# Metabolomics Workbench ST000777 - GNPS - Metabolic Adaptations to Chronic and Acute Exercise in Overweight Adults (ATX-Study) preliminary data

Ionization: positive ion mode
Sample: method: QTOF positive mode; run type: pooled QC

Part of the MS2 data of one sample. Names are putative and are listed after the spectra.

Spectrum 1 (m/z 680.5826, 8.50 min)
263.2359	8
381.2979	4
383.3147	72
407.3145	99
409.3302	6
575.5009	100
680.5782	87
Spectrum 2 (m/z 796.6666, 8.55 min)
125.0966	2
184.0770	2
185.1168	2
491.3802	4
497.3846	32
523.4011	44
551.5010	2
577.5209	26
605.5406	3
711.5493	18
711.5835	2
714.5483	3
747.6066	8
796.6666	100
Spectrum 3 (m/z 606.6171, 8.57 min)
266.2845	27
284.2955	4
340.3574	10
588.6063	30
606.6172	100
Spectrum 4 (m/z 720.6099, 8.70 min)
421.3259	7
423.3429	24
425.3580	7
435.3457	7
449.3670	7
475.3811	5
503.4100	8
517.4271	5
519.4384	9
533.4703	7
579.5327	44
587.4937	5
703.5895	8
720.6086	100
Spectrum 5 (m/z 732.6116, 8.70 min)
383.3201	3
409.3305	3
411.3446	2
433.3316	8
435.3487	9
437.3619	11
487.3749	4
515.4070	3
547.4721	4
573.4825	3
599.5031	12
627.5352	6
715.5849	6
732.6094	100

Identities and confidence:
1 (680.5826): Fragments: 575.5009 C37H67O4+, 407.3145 C25H43O4+, 383.3147 C23H43O4+, 263.2359 C18H31O+. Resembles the [M+NH4]+ spectrum of TG 44:2 (m/z 764.6763); the precursor differs by -C6H12. So [M+NH4]+ of C41H74O6. Treat the relationship as a lead only.
2 (796.6666): C47H90NO8+; most likely C47H86O8 as [M+NH4]+. No structure assigned.
Candidates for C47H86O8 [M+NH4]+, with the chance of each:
- CCCCCCCCC=CCCCCCCCC(=O)OCC(COC(=O)CCCCCCCCCCCCCCC)OC(=O)CCCCCCCC(=O)OC (in silico): 0.10
- CCCCCCCCC=CCCCCCCCC(=O)OC(COC(=O)CCCCCCCCCCCCCCC)COC(=O)CCCCCCCC(=O)OC (in silico): 0.08
- something else: 0.82
3 (606.6171): Ion formula C40H80NO2+; adduct and structure open. Class: Sphingolipids.
Candidates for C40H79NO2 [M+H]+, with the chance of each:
- N-[(E,2S,3R)-3-hydroxyoctadec-4-en-2-yl]docosanamide, CCCCCCCCCCCCCC=CC(O)C(C)NC(=O)CCCCCCCCCCCCCCCCCCCCC: 0.43
- CCCCCCCCCCCCCC=CC(O)CCNC(=O)CCCCCCCCCCCCCCCCCCCCC (in silico): 0.03
- CCCCCCCCCCCCCC=CCC(CO)NC(=O)CCCCCCCCCCCCCCCCCCCCC (in silico): 0.03
- something else: 0.51
4 (720.6099): Lipid: TG 41:3 (C44H78O6, [M+NH4]+). Only the total of carbons and double bonds is known.
5 (732.6116): Assigned ions: 599.5031 C39H67O4+, 437.3619 C27H49O4+, 435.3487 C27H47O4+. Ion formula C45H82NO6+; adduct and structure open. Class: Glycerolipids.
